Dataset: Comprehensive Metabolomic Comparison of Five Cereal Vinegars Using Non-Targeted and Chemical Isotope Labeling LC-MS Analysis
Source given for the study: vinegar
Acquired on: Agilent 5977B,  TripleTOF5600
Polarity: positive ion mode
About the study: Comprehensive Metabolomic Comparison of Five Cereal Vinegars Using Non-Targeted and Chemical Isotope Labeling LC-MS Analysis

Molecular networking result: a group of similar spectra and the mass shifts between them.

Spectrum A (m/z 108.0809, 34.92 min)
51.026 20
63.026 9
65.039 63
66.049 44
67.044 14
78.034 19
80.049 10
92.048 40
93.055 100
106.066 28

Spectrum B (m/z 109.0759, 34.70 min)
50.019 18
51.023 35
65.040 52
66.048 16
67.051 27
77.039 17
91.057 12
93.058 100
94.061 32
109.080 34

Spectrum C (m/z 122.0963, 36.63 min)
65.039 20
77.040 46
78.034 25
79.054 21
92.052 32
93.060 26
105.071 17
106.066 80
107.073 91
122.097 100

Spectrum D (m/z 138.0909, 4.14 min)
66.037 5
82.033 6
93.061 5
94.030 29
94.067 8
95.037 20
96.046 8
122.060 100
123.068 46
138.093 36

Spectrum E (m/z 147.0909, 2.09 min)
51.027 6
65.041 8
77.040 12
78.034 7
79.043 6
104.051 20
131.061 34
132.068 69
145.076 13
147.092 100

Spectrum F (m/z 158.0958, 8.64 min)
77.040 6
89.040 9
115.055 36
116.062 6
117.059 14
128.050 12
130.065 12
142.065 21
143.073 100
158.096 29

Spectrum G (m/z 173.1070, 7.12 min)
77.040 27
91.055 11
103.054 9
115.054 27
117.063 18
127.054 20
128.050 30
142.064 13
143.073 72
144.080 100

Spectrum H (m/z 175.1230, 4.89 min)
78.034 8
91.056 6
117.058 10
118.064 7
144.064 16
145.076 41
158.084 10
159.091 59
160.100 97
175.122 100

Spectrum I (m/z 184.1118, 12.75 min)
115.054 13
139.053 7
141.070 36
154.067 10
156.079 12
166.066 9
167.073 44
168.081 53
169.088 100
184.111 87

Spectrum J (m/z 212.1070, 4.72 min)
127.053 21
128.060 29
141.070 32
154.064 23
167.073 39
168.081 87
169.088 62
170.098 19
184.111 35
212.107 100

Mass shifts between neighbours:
F vs A: delta m/z 50.015, +C4H2
E vs A: delta m/z 39.010, +C2HN
C vs A: delta m/z 14.015, +CH2
B vs A: delta m/z 0.995, +N -CH
I vs F: delta m/z 26.016, +C2H2
G vs F: delta m/z 15.011, +HN
H vs F: delta m/z 17.027, +H3N
D vs C: delta m/z 15.995, +O
J vs I: delta m/z 27.995, +CO

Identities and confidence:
A: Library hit: 2,6-Dimethylpyridine; C7H9N; [M+H]+; Cc1cccc(C)n1. The spectrum does not separate it from 3,5-Dimethylpyridine (Cc1cncc(C)c1). Compound class: Organoheterocyclic compounds / Pyridines and derivatives.
F: Ion formula C11H12N+; adduct and structure open. Possibly formed in the source.
E: Peaks explained: 131.061 C8H7N2+, 104.051 C7H6N+, 77.040 C6H5+. Ion formula C9H11N2+; adduct and structure open.
C: Ion formula C8H12N+; adduct and structure open.
B: Ion C6H9N2+, likely [M+H]+ of C6H8N2; structure open. Likely class: Benzene and substituted derivatives.
I: Ion C13H14N+, likely [M+H]+ of C13H13N; structure open.
G: Assigned ions: 144.080 C10H10N+, 142.064 C10H8N+, 128.050 C9H6N+, 127.054 C10H7+, 115.054 C9H7+, 91.055 C7H7+. Ion formula C11H13N2+; adduct and structure open. Likely class: Indoles and derivatives.
H: Ion C11H15N2+, likely [M+H]+ of C11H14N2; structure open.
D: Ion formula C8H12NO+; adduct and structure open.
J: Ion formula C14H14NO+; adduct and structure open.
